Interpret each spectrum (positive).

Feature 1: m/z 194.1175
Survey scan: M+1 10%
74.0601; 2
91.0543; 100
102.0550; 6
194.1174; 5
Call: Composition C11H16NO2+; not identified further. RT = 3.6 min Collision energy 35.
Peak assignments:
  m/z 91.0543 C7H7+
  m/z 102.0550 C4H8NO2+
  m/z 194.1174 C11H16NO2+ (precursor)

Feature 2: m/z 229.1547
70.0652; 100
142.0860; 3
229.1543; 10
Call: Composition C11H21N2O3+; not identified further. RT = 3.5 min Collision energy 35.
Peak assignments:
  m/z 70.0652 C4H8N+
  m/z 229.1543 C11H21N2O3+ (precursor)

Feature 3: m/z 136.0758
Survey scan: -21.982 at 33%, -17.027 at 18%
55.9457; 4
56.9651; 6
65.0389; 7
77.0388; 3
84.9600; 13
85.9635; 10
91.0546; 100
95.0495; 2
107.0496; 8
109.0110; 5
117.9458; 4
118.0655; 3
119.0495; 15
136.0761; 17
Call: Composition C8H10NO+; not identified further. Likely class: Phenols. RT = 3.6 min Collision energy 35.
Peak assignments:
  m/z 65.0389 C5H5+
  m/z 91.0546 C7H7+
  m/z 107.0496 C7H7O+
  m/z 119.0495 C8H7O+
  m/z 136.0761 C8H10NO+ (precursor)

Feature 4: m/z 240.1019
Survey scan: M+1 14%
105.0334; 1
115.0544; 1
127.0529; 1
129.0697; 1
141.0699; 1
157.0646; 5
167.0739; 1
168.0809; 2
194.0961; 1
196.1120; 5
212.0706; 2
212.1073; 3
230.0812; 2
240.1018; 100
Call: Composition C15H14NO2+; not identified further. RT = 3.5 min Collision energy 35.
Peak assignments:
  m/z 105.0334 C7H5O+
  m/z 115.0544 C9H7+
  m/z 129.0697 C10H9+
  m/z 141.0699 C11H9+
  m/z 157.0646 C11H9O+
  m/z 167.0739 C12H9N+•
  m/z 168.0809 C12H10N+
  m/z 194.0961 C14H12N+
  m/z 196.1120 C14H14N+
  m/z 212.0706 C13H10NO2+
  m/z 212.1073 C14H14NO+
  m/z 240.1018 C15H14NO2+ (precursor)

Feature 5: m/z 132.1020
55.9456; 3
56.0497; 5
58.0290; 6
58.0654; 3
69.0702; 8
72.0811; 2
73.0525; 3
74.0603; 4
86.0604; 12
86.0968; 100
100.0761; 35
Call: Likely formula C6H13NO2 ([M+H]+, ion C6H14NO2+). Likely class: Carboxylic acids and derivatives. RT = 3.5 min Collision energy 35.
Chance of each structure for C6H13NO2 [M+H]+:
  Isoleucine, CCC(C)C(N)C(=O)O: 39%
  other: 61%
Peak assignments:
  m/z 56.0497 C3H6N+
  m/z 58.0290 C2H4NO+
  m/z 69.0702 C5H9+
  m/z 74.0603 C3H8NO+
  m/z 86.0604 C4H8NO+
  m/z 86.0968 C5H12N+
  m/z 100.0761 C5H10NO+

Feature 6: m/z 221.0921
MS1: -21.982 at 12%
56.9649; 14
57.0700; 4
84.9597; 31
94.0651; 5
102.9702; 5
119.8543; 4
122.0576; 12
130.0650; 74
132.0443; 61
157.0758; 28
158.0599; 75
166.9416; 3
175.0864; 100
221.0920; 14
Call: Likely formula C11H12N2O3 ([M+H]+, ion C11H13N2O3+). RT = 3.6 min Collision energy 35.
Chance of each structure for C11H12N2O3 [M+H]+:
  Oxindolylalanine, NC(CC1C(=O)Nc2ccccc21)C(=O)O: 59%
  O=C(O)C1CC2c3ccccc3NOC2N1: 4%
  2-(3-amino-2-oxo-3,4-dihydro-1H-quinolin-4-yl)acetic acid, NC1C(=O)Nc2ccccc2C1CC(=O)O: 4%
  O=C(O)C1CC2(O)c3ccccc3NC2N1: 3%
  other: 30%
Peak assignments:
  m/z 94.0651 C6H8N+
  m/z 130.0650 C9H8N+
  m/z 132.0443 C8H6NO+
  m/z 157.0758 C10H9N2+
  m/z 158.0599 C10H8NO+
  m/z 175.0864 C10H11N2O+
  m/z 221.0920 C11H13N2O3+ (precursor)

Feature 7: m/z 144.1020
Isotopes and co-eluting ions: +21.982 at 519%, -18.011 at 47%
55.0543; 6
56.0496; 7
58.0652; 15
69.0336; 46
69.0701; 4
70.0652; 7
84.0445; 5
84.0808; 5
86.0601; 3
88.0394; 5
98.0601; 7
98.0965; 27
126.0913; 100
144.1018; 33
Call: Composition C7H14NO2+; not identified further. RT = 3.6 min Collision energy 35.
Peak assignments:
  m/z 55.0543 C4H7+
  m/z 56.0496 C3H6N+
  m/z 58.0652 C3H8N+
  m/z 69.0336 C4H5O+
  m/z 70.0652 C4H8N+
  m/z 84.0445 C4H6NO+
  m/z 84.0808 C5H10N+
  m/z 88.0394 C3H6NO2+
  m/z 98.0601 C5H8NO+
  m/z 98.0965 C6H12N+
  m/z 126.0913 C7H12NO+
  m/z 144.1018 C7H14NO2+ (precursor)

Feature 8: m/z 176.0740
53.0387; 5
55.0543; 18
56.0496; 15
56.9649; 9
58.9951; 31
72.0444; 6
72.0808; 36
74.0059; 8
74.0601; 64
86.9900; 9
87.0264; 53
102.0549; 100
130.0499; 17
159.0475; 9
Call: Likely formula C7H13NO2S ([M+H]+, ion C7H14NO2S+). Likely class: Carboxylic acids and derivatives. RT = 3.7 min Collision energy 35.
Chance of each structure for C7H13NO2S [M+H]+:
  2-propyl-1,3-thiazolidine-4-carboxylic acid, CCCC1NC(C(=O)O)CS1: 28%
  other: 72%
Peak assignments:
  m/z 53.0387 C4H5+
  m/z 55.0543 C4H7+
  m/z 56.0496 C3H6N+
  m/z 58.9951 C2H3S+
  m/z 72.0444 C3H6NO+
  m/z 72.0808 C4H10N+
  m/z 74.0059 C2H4NS+
  m/z 74.0601 C3H8NO+
  m/z 86.9900 C3H3OS+
  m/z 87.0264 C4H7S+
  m/z 102.0549 C4H8NO2+
  m/z 159.0475 C7H11O2S+

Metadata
Acquired on: Thermo Orbitrap ID-X tribrid
Study design: Plasma metabolomics of adult COVID-19 patients to find metabolite changes linked to disease severity (non-severe outpatients versus severe hospitalized patients).
Run type: pooled QC
Sample: chromatography: Reversed phase; Thermo Accucore C18 (100 2.1mm, 2.6um); material: Blood (plasma)
Project: Metabolomics of COVID patients
